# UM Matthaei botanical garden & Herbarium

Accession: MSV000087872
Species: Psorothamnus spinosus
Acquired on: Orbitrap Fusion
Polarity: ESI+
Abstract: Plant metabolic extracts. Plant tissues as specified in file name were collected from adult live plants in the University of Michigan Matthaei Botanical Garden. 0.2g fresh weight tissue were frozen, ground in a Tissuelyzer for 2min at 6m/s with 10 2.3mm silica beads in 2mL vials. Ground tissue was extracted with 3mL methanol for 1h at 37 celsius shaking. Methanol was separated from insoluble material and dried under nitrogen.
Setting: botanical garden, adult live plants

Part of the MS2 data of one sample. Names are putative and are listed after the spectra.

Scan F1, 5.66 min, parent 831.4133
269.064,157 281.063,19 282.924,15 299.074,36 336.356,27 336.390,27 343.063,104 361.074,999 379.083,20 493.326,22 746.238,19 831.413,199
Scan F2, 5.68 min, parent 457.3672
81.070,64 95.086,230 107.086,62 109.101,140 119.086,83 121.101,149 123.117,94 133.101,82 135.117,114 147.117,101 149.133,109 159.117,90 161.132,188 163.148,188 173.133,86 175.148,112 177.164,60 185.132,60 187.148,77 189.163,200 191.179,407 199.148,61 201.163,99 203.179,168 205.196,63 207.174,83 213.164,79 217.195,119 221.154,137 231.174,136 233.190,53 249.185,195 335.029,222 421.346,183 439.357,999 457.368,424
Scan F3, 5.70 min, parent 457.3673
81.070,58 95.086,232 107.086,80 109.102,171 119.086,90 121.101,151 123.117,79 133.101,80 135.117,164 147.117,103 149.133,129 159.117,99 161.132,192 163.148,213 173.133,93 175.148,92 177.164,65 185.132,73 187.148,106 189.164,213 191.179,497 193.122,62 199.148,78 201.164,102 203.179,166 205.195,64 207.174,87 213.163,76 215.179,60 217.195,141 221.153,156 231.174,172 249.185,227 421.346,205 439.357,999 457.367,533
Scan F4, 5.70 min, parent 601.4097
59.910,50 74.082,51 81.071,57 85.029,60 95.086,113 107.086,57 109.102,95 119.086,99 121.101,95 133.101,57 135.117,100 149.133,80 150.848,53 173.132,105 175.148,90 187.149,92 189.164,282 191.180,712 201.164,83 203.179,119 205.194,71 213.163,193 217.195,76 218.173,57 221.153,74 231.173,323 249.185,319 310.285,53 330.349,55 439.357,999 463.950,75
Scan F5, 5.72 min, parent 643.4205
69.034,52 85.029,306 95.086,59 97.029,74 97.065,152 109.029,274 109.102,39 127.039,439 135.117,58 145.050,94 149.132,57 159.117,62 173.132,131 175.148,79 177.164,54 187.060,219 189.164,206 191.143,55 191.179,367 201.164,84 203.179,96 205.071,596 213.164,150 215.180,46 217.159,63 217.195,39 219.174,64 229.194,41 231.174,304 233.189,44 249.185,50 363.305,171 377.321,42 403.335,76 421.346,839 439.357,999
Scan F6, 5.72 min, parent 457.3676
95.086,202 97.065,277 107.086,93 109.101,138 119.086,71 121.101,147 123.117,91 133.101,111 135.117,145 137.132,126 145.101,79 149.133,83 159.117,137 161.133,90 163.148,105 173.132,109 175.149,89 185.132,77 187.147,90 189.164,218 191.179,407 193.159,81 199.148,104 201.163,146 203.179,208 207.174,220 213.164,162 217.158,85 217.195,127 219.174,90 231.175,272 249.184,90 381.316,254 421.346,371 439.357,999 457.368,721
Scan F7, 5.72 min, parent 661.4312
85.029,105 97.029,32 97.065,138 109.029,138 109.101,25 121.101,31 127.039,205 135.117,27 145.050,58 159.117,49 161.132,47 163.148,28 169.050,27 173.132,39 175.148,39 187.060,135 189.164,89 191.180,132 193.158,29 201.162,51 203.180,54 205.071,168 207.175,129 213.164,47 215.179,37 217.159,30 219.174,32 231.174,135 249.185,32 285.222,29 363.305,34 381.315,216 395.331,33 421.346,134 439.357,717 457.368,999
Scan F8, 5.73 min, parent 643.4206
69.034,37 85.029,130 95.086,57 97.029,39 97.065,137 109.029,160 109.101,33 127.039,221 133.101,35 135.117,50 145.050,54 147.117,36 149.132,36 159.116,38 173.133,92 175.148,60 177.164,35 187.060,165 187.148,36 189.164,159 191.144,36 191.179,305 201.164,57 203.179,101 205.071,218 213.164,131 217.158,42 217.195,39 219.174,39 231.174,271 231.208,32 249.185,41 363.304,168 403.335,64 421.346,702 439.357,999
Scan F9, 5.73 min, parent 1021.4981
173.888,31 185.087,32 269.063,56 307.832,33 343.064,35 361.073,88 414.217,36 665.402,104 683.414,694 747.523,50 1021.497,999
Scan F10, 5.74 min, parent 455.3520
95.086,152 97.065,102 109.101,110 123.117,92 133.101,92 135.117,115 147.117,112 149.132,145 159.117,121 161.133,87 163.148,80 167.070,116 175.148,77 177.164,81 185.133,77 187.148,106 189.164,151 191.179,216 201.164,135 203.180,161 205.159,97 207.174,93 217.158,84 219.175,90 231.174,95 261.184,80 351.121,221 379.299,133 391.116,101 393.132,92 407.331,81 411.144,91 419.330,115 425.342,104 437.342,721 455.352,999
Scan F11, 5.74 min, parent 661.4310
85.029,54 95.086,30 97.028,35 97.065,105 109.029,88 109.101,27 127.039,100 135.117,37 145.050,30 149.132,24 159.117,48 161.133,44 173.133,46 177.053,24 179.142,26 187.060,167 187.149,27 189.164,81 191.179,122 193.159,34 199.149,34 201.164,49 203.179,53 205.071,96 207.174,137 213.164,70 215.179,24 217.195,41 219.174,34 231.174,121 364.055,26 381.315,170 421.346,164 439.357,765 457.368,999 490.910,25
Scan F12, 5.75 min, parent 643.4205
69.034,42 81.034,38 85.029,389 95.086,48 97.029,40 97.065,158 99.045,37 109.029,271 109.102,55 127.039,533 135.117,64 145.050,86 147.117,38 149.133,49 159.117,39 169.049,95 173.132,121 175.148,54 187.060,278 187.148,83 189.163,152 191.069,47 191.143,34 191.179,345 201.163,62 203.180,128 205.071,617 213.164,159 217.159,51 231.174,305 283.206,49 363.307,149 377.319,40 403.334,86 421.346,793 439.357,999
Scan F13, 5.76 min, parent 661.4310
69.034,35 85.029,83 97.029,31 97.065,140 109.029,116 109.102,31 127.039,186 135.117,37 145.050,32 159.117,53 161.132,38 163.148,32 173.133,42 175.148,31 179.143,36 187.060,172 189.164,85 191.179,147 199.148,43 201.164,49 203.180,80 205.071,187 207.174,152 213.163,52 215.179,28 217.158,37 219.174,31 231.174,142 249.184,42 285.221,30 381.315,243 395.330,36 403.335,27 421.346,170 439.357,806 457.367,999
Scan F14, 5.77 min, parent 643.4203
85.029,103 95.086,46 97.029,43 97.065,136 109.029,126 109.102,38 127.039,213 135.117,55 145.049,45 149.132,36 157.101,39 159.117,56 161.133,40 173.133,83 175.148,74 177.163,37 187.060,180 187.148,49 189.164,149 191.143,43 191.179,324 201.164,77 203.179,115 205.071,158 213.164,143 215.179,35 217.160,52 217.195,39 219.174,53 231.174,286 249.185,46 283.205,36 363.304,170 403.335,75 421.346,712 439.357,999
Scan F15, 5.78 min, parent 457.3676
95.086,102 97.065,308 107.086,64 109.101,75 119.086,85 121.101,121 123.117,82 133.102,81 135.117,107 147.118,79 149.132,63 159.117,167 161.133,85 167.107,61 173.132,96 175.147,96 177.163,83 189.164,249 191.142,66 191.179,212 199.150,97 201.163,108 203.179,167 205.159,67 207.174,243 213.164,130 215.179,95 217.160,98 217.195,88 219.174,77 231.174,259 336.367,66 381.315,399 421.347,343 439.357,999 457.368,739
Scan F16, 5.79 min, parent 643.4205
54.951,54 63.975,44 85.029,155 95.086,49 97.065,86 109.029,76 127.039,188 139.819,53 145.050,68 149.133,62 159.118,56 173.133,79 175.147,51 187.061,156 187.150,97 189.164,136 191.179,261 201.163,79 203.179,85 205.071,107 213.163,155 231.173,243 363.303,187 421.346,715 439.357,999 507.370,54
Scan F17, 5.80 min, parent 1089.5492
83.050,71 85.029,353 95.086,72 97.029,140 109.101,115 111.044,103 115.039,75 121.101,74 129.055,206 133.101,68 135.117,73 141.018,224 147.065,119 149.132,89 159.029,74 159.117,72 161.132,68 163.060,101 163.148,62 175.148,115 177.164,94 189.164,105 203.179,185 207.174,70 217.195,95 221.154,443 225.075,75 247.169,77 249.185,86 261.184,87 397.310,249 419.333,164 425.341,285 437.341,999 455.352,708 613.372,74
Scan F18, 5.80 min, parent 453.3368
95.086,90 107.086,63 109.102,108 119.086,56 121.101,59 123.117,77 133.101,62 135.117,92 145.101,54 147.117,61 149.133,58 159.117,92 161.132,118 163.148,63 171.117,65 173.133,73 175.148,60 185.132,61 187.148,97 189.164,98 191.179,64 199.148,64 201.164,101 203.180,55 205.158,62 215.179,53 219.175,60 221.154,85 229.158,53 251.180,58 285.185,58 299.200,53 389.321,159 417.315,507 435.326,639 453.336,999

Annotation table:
F1 (831.4133): C42H64NaO15+; most likely C42H64O15 as [M+Na]+. No structure assigned.
Peak assignments: 831.413 precursor | 361.074 C12H18NaO11+ | 343.063 C12H16NaO10+ | 269.064 C10H14NaO7+
F2 (457.3672): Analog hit: Obeticholic acid | CCC1C(O)C2C3CCC(C(C)CCC(=O)O)C3(C)CCC2C2(C)CCC(O)CC12 | [M+H-H2O]+ | delta +54.0470 | +C4H6. That gives C30H49O3+. Treat the relationship as a lead only. Co-elutes with F7, which gives this ion as a fragment: possibly formed in the source.
Peak assignments: 457.368 precursor | 439.357 C30H47O2+ | 421.346 C30H45O+ | 249.185 C16H25O2+ | 231.174 C16H23O+ | 221.154 C14H21O2+ | 217.195 C16H25+ | 213.164 C16H21+ | 203.179 C15H23+ | 201.163 C15H21+ | 199.148 C15H19+ | 191.179 C14H23+ | 189.163 C14H21+ | 187.148 C14H19+ | 177.164 C13H21+ | 175.148 C13H19+ | 173.133 C13H17+ | 163.148 C12H19+ | 161.132 C12H17+ | 159.117 C12H15+ | 149.133 C11H17+ | 147.117 C11H15+ | 135.117 C10H15+ | 133.101 C10H13+ | 123.117 C9H15+ | 121.101 C9H13+ | 119.086 C9H11+ | 109.101 C8H13+ | 107.086 C8H11+ | 95.086 C7H11+ | 81.070 C6H9+
F3 (457.3673): Level 3: related to the [M+H-H2O]+ ion of Panaxadiol, CC1(C)CCCC(C)(C2CCC3(C)C2C(O)CC2C4(C)CCC(O)C(C)(C)C4CCC23C)O1, with +O -H2 (+13.9793 Da). That gives C30H49O3+. Treat the relationship as a lead only. May be an in-source fragment of F7.
Peak assignments: 457.367 precursor | 439.357 C30H47O2+ | 421.346 C30H45O+ | 249.185 C16H25O2+ | 231.174 C16H23O+ | 221.153 C14H21O2+ | 217.195 C16H25+ | 215.179 C16H23+ | 207.174 C14H23O+ | 203.179 C15H23+ | 201.164 C15H21+ | 191.179 C14H23+ | 189.164 C14H21+ | 187.148 C14H19+ | 177.164 C13H21+ | 175.148 C13H19+ | 173.133 C13H17+ | 163.148 C12H19+ | 161.132 C12H17+ | 159.117 C12H15+ | 149.133 C11H17+ | 147.117 C11H15+ | 135.117 C10H15+ | 133.101 C10H13+ | 123.117 C9H15+ | 121.101 C9H13+ | 119.086 C9H11+ | 109.102 C8H13+ | 107.086 C8H11+ | 95.086 C7H11+ | 81.070 C6H9+
F4 (601.4097): Composition C36H57O7+; not identified further.
Peak assignments: 439.357 C30H47O2+ | 249.185 C16H25O2+ | 221.153 C14H21O2+ | 217.195 C16H25+ | 213.163 C16H21+ | 203.179 C15H23+ | 201.164 C15H21+ | 191.180 C14H23+ | 189.164 C14H21+ | 187.149 C14H19+ | 175.148 C13H19+ | 173.132 C13H17+ | 149.133 C11H17+ | 135.117 C10H15+ | 133.101 C10H13+ | 121.101 C9H13+ | 119.086 C9H11+ | 109.102 C8H13+ | 107.086 C8H11+ | 95.086 C7H11+ | 85.029 C4H5O2+ | 81.071 C6H9+
F5 (643.4205): Composition C38H59O8+; not identified further. Likely class: Prenol lipids.
Peak assignments: 439.357 C30H47O2+ | 421.346 C30H45O+ | 403.335 C30H43+ | 377.321 C28H41+ | 363.305 C27H39+ | 249.185 C16H25O2+ | 233.189 C16H25O+ | 231.174 C16H23O+ | 229.194 C17H25+ | 219.174 C15H23O+ | 217.159 C15H21O+ | 215.180 C16H23+ | 213.164 C16H21+ | 205.071 C8H13O6+ | 203.179 C15H23+ | 201.164 C15H21+ | 191.179 C14H23+ | 191.143 C13H19O+ | 189.164 C14H21+ | 187.060 C8H11O5+ | 177.164 C13H21+ | 175.148 C13H19+ | 173.132 C13H17+ | 159.117 C12H15+ | 149.132 C11H17+ | 145.050 C6H9O4+ | 135.117 C10H15+ | 127.039 C6H7O3+ | 109.029 C6H5O2+ | 97.065 C6H9O+ | 97.029 C5H5O2+ | 95.086 C7H11+ | 85.029 C4H5O2+ | 69.034 C4H5O+
F6 (457.3676): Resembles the [M+H-H2O]+ spectrum of Panaxadiol (CC1(C)CCCC(C)(C2CCC3(C)C2C(O)CC2C4(C)CCC(O)C(C)(C)C4CCC23C)O1, m/z 443.3884); the precursor differs by +O -H2. That gives C30H49O3+. Treat the relationship as a lead only. Possibly an in-source product of F7.
Peak assignments: 457.368 precursor | 439.357 C30H47O2+ | 421.346 C30H45O+ | 249.184 C16H25O2+ | 231.175 C16H23O+ | 217.195 C16H25+ | 217.158 C15H21O+ | 207.174 C14H23O+ | 203.179 C15H23+ | 201.163 C15H21+ | 191.179 C14H23+ | 189.164 C14H21+ | 175.149 C13H19+ | 173.132 C13H17+ | 163.148 C12H19+ | 161.133 C12H17+ | 159.117 C12H15+ | 149.133 C11H17+ | 137.132 C10H17+ | 135.117 C10H15+ | 133.101 C10H13+ | 123.117 C9H15+ | 121.101 C9H13+ | 119.086 C9H11+ | 109.101 C8H13+ | 107.086 C8H11+ | 97.065 C6H9O+ | 95.086 C7H11+
F7 (661.4312): C38H61O9+; most likely C38H60O9 as [M+H]+. No structure assigned.
Peak assignments: 457.368 C30H49O3+ | 439.357 C30H47O2+ | 421.346 C30H45O+ | 381.315 C27H41O+ | 231.174 C16H23O+ | 213.164 C16H21+ | 207.175 C14H23O+ | 205.071 C8H13O6+ | 203.180 C15H23+ | 191.180 C14H23+ | 189.164 C14H21+ | 187.060 C8H11O5+ | 161.132 C12H17+ | 159.117 C12H15+ | 145.050 C6H9O4+ | 127.039 C6H7O3+ | 109.029 C6H5O2+ | 97.065 C6H9O+ | 85.029 C4H5O2+
F8 (643.4206): Composition C38H59O8+; not identified further. Likely class: Prenol lipids.
Peak assignments: 439.357 C30H47O2+ | 421.346 C30H45O+ | 403.335 C30H43+ | 363.304 C27H39+ | 249.185 C16H25O2+ | 231.174 C16H23O+ | 217.158 C15H21O+ | 213.164 C16H21+ | 205.071 C8H13O6+ | 203.179 C15H23+ | 201.164 C15H21+ | 191.179 C14H23+ | 189.164 C14H21+ | 187.060 C8H11O5+ | 175.148 C13H19+ | 173.133 C13H17+ | 145.050 C6H9O4+ | 135.117 C10H15+ | 127.039 C6H7O3+ | 109.029 C6H5O2+ | 97.065 C6H9O+ | 95.086 C7H11+ | 85.029 C4H5O2+
F9 (1021.4981): C50H78NaO20+; most likely C50H78O20 as [M+Na]+. No structure assigned.
Peak assignments: 1021.497 precursor | 665.402 C38H58NaO8+ | 361.073 C12H18NaO11+ | 343.064 C12H16NaO10+ | 269.063 C10H14NaO7+
F10 (455.3520): Composition C30H47O3+; not identified further. Likely class: Prenol lipids. Possibly formed in the source.
Peak assignments: 455.352 precursor | 437.342 C30H45O2+ | 425.342 C29H45O2+ | 419.330 C30H43O+ | 407.331 C29H43O+ | 379.299 C27H39O+ | 261.184 C17H25O2+ | 231.174 C16H23O+ | 219.175 C15H23O+ | 217.158 C15H21O+ | 207.174 C14H23O+ | 205.159 C14H21O+ | 203.180 C15H23+ | 201.164 C15H21+ | 191.179 C14H23+ | 189.164 C14H21+ | 187.148 C14H19+ | 185.133 C14H17+ | 177.164 C13H21+ | 175.148 C13H19+ | 167.070 C9H11O3+ | 163.148 C12H19+ | 161.133 C12H17+ | 159.117 C12H15+ | 149.132 C11H17+ | 147.117 C11H15+ | 135.117 C10H15+ | 133.101 C10H13+ | 123.117 C9H15+ | 109.101 C8H13+ | 97.065 C6H9O+ | 95.086 C7H11+
F11 (661.4310): C38H61O9+; most likely C38H60O9 as [M+H]+. No structure assigned.
Peak assignments: 457.368 C30H49O3+ | 439.357 C30H47O2+ | 421.346 C30H45O+ | 381.315 C27H41O+ | 231.174 C16H23O+ | 217.195 C16H25+ | 213.164 C16H21+ | 207.174 C14H23O+ | 205.071 C8H13O6+ | 203.179 C15H23+ | 201.164 C15H21+ | 191.179 C14H23+ | 189.164 C14H21+ | 187.060 C8H11O5+ | 173.133 C13H17+ | 161.133 C12H17+ | 159.117 C12H15+ | 127.039 C6H7O3+ | 109.029 C6H5O2+ | 97.065 C6H9O+ | 85.029 C4H5O2+
F12 (643.4205): Composition C38H59O8+; not identified further. Likely class: Prenol lipids.
Peak assignments: 439.357 C30H47O2+ | 421.346 C30H45O+ | 377.319 C28H41+ | 363.307 C27H39+ | 283.206 C20H27O+ | 231.174 C16H23O+ | 217.159 C15H21O+ | 213.164 C16H21+ | 205.071 C8H13O6+ | 203.180 C15H23+ | 201.163 C15H21+ | 191.179 C14H23+ | 189.163 C14H21+ | 187.148 C14H19+ | 187.060 C8H11O5+ | 175.148 C13H19+ | 173.132 C13H17+ | 169.049 C8H9O4+ | 149.133 C11H17+ | 145.050 C6H9O4+ | 135.117 C10H15+ | 127.039 C6H7O3+ | 109.102 C8H13+ | 109.029 C6H5O2+ | 97.065 C6H9O+ | 95.086 C7H11+ | 85.029 C4H5O2+ | 69.034 C4H5O+
F13 (661.4310): C38H61O9+; most likely C38H60O9 as [M+H]+. No structure assigned.
Peak assignments: 457.367 C30H49O3+ | 439.357 C30H47O2+ | 421.346 C30H45O+ | 381.315 C27H41O+ | 249.184 C16H25O2+ | 231.174 C16H23O+ | 213.163 C16H21+ | 207.174 C14H23O+ | 205.071 C8H13O6+ | 203.180 C15H23+ | 201.164 C15H21+ | 199.148 C15H19+ | 191.179 C14H23+ | 189.164 C14H21+ | 187.060 C8H11O5+ | 173.133 C13H17+ | 159.117 C12H15+ | 127.039 C6H7O3+ | 109.029 C6H5O2+ | 97.065 C6H9O+ | 85.029 C4H5O2+
F14 (643.4203): Composition C38H59O8+; not identified further. Likely class: Prenol lipids.
Peak assignments: 439.357 C30H47O2+ | 421.346 C30H45O+ | 403.335 C30H43+ | 363.304 C27H39+ | 249.185 C16H25O2+ | 231.174 C16H23O+ | 219.174 C15H23O+ | 217.160 C15H21O+ | 213.164 C16H21+ | 205.071 C8H13O6+ | 203.179 C15H23+ | 201.164 C15H21+ | 191.179 C14H23+ | 191.143 C13H19O+ | 189.164 C14H21+ | 187.148 C14H19+ | 187.060 C8H11O5+ | 175.148 C13H19+ | 173.133 C13H17+ | 161.133 C12H17+ | 159.117 C12H15+ | 145.049 C6H9O4+ | 135.117 C10H15+ | 127.039 C6H7O3+ | 109.029 C6H5O2+ | 97.065 C6H9O+ | 97.029 C5H5O2+ | 95.086 C7H11+ | 85.029 C4H5O2+
F15 (457.3676): Composition C30H49O3+; not identified further. Possibly formed in the source.
Peak assignments: 457.368 precursor | 439.357 C30H47O2+ | 421.347 C30H45O+ | 381.315 C27H41O+ | 231.174 C16H23O+ | 219.174 C15H23O+ | 217.195 C16H25+ | 217.160 C15H21O+ | 215.179 C16H23+ | 213.164 C16H21+ | 207.174 C14H23O+ | 205.159 C14H21O+ | 203.179 C15H23+ | 201.163 C15H21+ | 191.179 C14H23+ | 191.142 C13H19O+ | 189.164 C14H21+ | 177.163 C13H21+ | 175.147 C13H19+ | 173.132 C13H17+ | 167.107 C10H15O2+ | 161.133 C12H17+ | 159.117 C12H15+ | 149.132 C11H17+ | 147.118 C11H15+ | 135.117 C10H15+ | 133.102 C10H13+ | 123.117 C9H15+ | 121.101 C9H13+ | 119.086 C9H11+ | 109.101 C8H13+ | 107.086 C8H11+ | 97.065 C6H9O+ | 95.086 C7H11+
F16 (643.4205): Composition C38H59O8+; not identified further. Likely class: Prenol lipids.
Peak assignments: 507.370 C30H51O6+ | 439.357 C30H47O2+ | 421.346 C30H45O+ | 363.303 C27H39+ | 231.173 C16H23O+ | 213.163 C16H21+ | 205.071 C8H13O6+ | 203.179 C15H23+ | 201.163 C15H21+ | 191.179 C14H23+ | 189.164 C14H21+ | 187.061 C8H11O5+ | 173.133 C13H17+ | 149.133 C11H17+ | 145.050 C6H9O4+ | 127.039 C6H7O3+ | 109.029 C6H5O2+ | 97.065 C6H9O+ | 95.086 C7H11+ | 85.029 C4H5O2+
F17 (1089.5492): Level 3: related to the [M+H]+ ion of Salzmannianoside b, CC1OC(OC2C(OC3CCC4(C)C(CCC5(C)C4CC=C4C6CC(C)(C)CCC6(C(=O)O)CCC45C)C3(C)CO)OCC(OC3OC(CO)C(O)C(O)C3O)C2O)C(O)C(OC2OCC(O)C(O)C2O)C1O, with +CO2 (+43.9898 Da). Ion C53H85O23+, neutral C53H84O23. The formula is firmer than the structure.
Peak assignments: 455.352 C30H47O3+ | 437.341 C30H45O2+ | 425.341 C29H45O2+ | 397.310 C27H41O2+ | 247.169 C16H23O2+ | 225.075 C11H13O5+ | 221.154 C14H21O2+ | 207.174 C14H23O+ | 203.179 C15H23+ | 189.164 C14H21+ | 177.164 C13H21+ | 175.148 C13H19+ | 163.148 C12H19+ | 161.132 C12H17+ | 159.117 C12H15+ | 159.029 C6H7O5+ | 149.132 C11H17+ | 147.065 C6H11O4+ | 141.018 C6H5O4+ | 135.117 C10H15+ | 133.101 C10H13+ | 129.055 C6H9O3+ | 121.101 C9H13+ | 115.039 C5H7O3+ | 111.044 C6H7O2+ | 109.101 C8H13+ | 97.029 C5H5O2+ | 95.086 C7H11+ | 85.029 C4H5O2+ | 83.050 C5H7O+
F18 (453.3368): Composition C30H45O3+; not identified further.
Peak assignments: 453.336 precursor | 435.326 C30H43O2+ | 417.315 C30H41O+ | 389.321 C29H41+ | 299.200 C20H27O2+ | 285.185 C19H25O2+ | 251.180 C19H23+ | 229.158 C16H21O+ | 221.154 C14H21O2+ | 219.175 C15H23O+ | 215.179 C16H23+ | 205.158 C14H21O+ | 203.180 C15H23+ | 201.164 C15H21+ | 199.148 C15H19+ | 191.179 C14H23+ | 189.164 C14H21+ | 187.148 C14H19+ | 185.132 C14H17+ | 175.148 C13H19+ | 173.133 C13H17+ | 171.117 C13H15+ | 163.148 C12H19+ | 161.132 C12H17+ | 159.117 C12H15+ | 149.133 C11H17+ | 147.117 C11H15+ | 145.101 C11H13+ | 135.117 C10H15+ | 133.101 C10H13+ | 123.117 C9H15+ | 121.101 C9H13+ | 119.086 C9H11+ | 109.102 C8H13+ | 107.086 C8H11+ | 95.086 C7H11+
